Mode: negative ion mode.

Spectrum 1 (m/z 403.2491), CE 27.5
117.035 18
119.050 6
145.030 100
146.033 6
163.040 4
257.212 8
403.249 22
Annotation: C24H35O5-; most likely C24H36O5 as [M-H]-. No structure assigned. (p = 0.99).
Peak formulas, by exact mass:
  m/z 117.035 C8H5O-
  m/z 119.050 C8H7O-
  m/z 145.030 C9H5O2-
  m/z 163.040 C9H7O3-
  m/z 257.212 C15H29O3- (loss of C9H6O2)
  m/z 403.249 C24H35O5- (precursor)
Structure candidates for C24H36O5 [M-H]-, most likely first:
  0.16 O=C(O)CCCCCCCCCCCCCCOC(=O)C=Cc1ccc(O)cc1 (in silico)
  0.84 none of these

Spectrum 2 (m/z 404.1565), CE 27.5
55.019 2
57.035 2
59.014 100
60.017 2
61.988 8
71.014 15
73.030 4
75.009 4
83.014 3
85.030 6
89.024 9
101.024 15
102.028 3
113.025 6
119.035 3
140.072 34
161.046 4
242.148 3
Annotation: Level 4: C17H26NO10-.
Peak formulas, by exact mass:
  m/z 59.014 C2H3O2-
  m/z 71.014 C3H3O2-
  m/z 85.030 C4H5O2-
  m/z 89.024 C3H5O3-
  m/z 101.024 C4H5O3-
  m/z 113.025 C5H5O3-
  m/z 140.072 C7H10NO2-
  m/z 161.046 C6H9O5-

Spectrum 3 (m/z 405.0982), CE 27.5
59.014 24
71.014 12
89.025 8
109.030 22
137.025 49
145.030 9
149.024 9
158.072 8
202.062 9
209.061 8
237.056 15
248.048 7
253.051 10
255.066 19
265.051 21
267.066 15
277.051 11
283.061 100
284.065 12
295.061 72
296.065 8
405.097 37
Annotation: C23H17O7-; most likely C23H18O7 as [M-H]-. No structure assigned. (p = 1.00).
Peak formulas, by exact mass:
  m/z 59.014 C2H3O2-
  m/z 71.014 C3H3O2-
  m/z 89.025 C3H5O3-
  m/z 109.030 C6H5O2-
  m/z 137.025 C7H5O3-
  m/z 145.030 C9H5O2-
  m/z 149.024 C8H5O3-
  m/z 209.061 C14H9O2- (loss of C9H8O5)
  m/z 237.056 C15H9O3- (loss of C8H8O4)
  m/z 253.051 C15H9O4- (loss of C8H8O3)
  m/z 255.066 C15H11O4- (loss of C8H6O3)
  m/z 265.051 C16H9O4- (loss of C7H8O3)
  m/z 277.051 C17H9O4- (loss of C6H8O3)
  m/z 283.061 C16H11O5- (loss of C7H6O2)
  m/z 295.061 C17H11O5- (loss of C6H6O2)
  m/z 405.097 C23H17O7- (precursor)

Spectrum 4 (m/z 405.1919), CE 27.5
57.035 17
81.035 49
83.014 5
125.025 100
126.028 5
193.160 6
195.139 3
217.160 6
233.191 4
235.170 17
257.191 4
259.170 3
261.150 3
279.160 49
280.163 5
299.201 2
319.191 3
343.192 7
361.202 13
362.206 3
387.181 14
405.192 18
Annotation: Composition C22H29O7-; not identified further. (p = 0.99).
Peak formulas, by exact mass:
  m/z 57.035 C3H5O-
  m/z 81.035 C5H5O-
  m/z 83.014 C4H3O2-
  m/z 125.025 C6H5O3-
  m/z 193.160 C13H21O-
  m/z 217.160 C15H21O- (loss of C7H8O6)
  m/z 235.170 C15H23O2- (loss of C7H6O5)
  m/z 279.160 C16H23O4- (loss of C6H6O3)
  m/z 343.192 C21H27O4- (loss of CH2O3)
  m/z 405.192 C22H29O7- (precursor)

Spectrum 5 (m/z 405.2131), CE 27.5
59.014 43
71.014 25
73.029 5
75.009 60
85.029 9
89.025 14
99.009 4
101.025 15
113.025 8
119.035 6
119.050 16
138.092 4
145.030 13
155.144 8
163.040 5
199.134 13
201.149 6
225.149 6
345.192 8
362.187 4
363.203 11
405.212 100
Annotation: Composition C19H33O9-; not identified further. (p = 0.99).
Peak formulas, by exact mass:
  m/z 59.014 C2H3O2-
  m/z 71.014 C3H3O2-
  m/z 73.029 C3H5O2-
  m/z 75.009 C2H3O3-
  m/z 85.029 C4H5O2-
  m/z 89.025 C3H5O3-
  m/z 99.009 C4H3O3-
  m/z 101.025 C4H5O3-
  m/z 113.025 C5H5O3-
  m/z 119.035 C4H7O4-
  m/z 119.050 C8H7O-
  m/z 145.030 C9H5O2-
  m/z 155.144 C10H19O-
  m/z 163.040 C9H7O3-
  m/z 199.134 C11H19O3-
  m/z 363.203 C17H31O8- (loss of C2H2O)
  m/z 405.212 C19H33O9- (precursor)

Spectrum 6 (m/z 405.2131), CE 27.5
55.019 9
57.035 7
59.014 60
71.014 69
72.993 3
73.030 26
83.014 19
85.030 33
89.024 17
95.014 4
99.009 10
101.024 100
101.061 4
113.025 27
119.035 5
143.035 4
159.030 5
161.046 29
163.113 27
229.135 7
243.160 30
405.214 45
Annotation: Composition C19H33O9-; not identified further. (p = 1.00).
Peak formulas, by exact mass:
  m/z 55.019 C3H3O-
  m/z 57.035 C3H5O-
  m/z 59.014 C2H3O2-
  m/z 71.014 C3H3O2-
  m/z 73.030 C3H5O2-
  m/z 83.014 C4H3O2-
  m/z 85.030 C4H5O2-
  m/z 89.024 C3H5O3-
  m/z 95.014 C5H3O2-
  m/z 99.009 C4H3O3-
  m/z 101.024 C4H5O3-
  m/z 113.025 C5H5O3-
  m/z 119.035 C4H7O4-
  m/z 143.035 C6H7O4-
  m/z 159.030 C6H7O5-
  m/z 161.046 C6H9O5-
  m/z 163.113 C11H15O-
  m/z 243.160 C13H23O4- (loss of C6H10O5)
  m/z 405.214 C19H33O9- (precursor)

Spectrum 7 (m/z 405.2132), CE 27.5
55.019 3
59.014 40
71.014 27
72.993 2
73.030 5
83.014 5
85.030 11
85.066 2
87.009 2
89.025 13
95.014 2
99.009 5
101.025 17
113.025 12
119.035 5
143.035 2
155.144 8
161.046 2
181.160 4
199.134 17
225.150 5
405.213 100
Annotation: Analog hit: a known compound | CC(CCC1C(C(=O)O)=CC(=O)CC1(C)C)OC1OC(CO)C(O)C(O)C1O | [M-H]- | delta +4.0313 | +H4. 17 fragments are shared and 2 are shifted. Likely C19H34O9, observed as [M-H]-. Reads as four more hydrogens. The formula is firmer than the structure.
Peak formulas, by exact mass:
  m/z 55.019 C3H3O-
  m/z 59.014 C2H3O2-
  m/z 71.014 C3H3O2-
  m/z 72.993 C2HO3-
  m/z 73.030 C3H5O2-
  m/z 83.014 C4H3O2-
  m/z 85.030 C4H5O2-
  m/z 87.009 C3H3O3-
  m/z 89.025 C3H5O3-
  m/z 95.014 C5H3O2-
  m/z 99.009 C4H3O3-
  m/z 101.025 C4H5O3-
  m/z 113.025 C5H5O3-
  m/z 119.035 C4H7O4-
  m/z 181.160 C12H21O-
  m/z 225.150 C13H21O3- (loss of C6H12O6)
  m/z 405.213 C19H33O9- (precursor)

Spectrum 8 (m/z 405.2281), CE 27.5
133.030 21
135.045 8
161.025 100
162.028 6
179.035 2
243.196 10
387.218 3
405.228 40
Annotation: C23H33O6-; most likely C23H34O6 as [M-H]-. No structure assigned. (p = 0.99).
Peak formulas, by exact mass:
  m/z 133.030 C8H5O2-
  m/z 135.045 C8H7O2-
  m/z 161.025 C9H5O3-
  m/z 243.196 C14H27O3- (loss of C9H6O3)
  m/z 405.228 C23H33O6- (precursor)
Structure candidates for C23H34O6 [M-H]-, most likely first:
  0.21 O=C(O)CCCCCCCCCCCCCOC(=O)C=Cc1ccc(O)c(O)c1 (in silico)
  0.79 none of these

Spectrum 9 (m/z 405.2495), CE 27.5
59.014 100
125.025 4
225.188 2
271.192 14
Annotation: Tentative composition C20H37O8-. (p = 0.85).
Peak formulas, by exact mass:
  m/z 59.014 C2H3O2-
  m/z 271.192 C15H27O4- (loss of C5H10O4)

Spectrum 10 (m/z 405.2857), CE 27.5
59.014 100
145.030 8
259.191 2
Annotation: Composition C21H41O7-; not identified further. (p = 0.93).
Peak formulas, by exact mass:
  m/z 59.014 C2H3O2-
  m/z 145.030 C9H5O2-

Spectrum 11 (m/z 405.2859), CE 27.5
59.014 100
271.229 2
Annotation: Composition C21H41O7-; not identified further. (p = 0.93).
Peak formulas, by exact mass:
  m/z 59.014 C2H3O2-

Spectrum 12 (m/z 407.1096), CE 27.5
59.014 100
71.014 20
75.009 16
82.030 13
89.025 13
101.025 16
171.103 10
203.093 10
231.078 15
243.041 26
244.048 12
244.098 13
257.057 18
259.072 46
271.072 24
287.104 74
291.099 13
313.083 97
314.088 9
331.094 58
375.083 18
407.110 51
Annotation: C18H19N2O9-; most likely C18H20N2O9 as [M-H]-. No structure assigned. (p = 0.92).
Peak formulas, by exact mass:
  m/z 59.014 C2H3O2-
  m/z 71.014 C3H3O2-
  m/z 75.009 C2H3O3-
  m/z 82.030 C4H4NO-
  m/z 89.025 C3H5O3-
  m/z 101.025 C4H5O3-
  m/z 231.078 C12H11N2O3- (loss of C6H8O6)
  m/z 243.041 C12H7N2O4- (loss of C6H12O5)
  m/z 244.048 C9H10NO7- (loss of C9H9NO2)
  m/z 244.098 C14H14NO3- (loss of C4H5NO6)
  m/z 257.057 C13H9N2O4- (loss of C5H10O5)
  m/z 259.072 C13H11N2O4- (loss of C5H8O5)
  m/z 271.072 C14H11N2O4- (loss of C4H8O5)
  m/z 287.104 C15H15N2O4- (loss of C3H4O5)
  m/z 291.099 C14H15N2O5- (loss of C4H4O4)
  m/z 313.083 C16H13N2O5- (loss of C2H6O4)
  m/z 407.110 C18H19N2O9- (precursor)

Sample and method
Species named by the depositors: Nephrolepis auriculata
Acquired on: Q Exactive
Data set: Reference metabolome of Nephrolepis auriculata, several tissues, redundant spectra removed
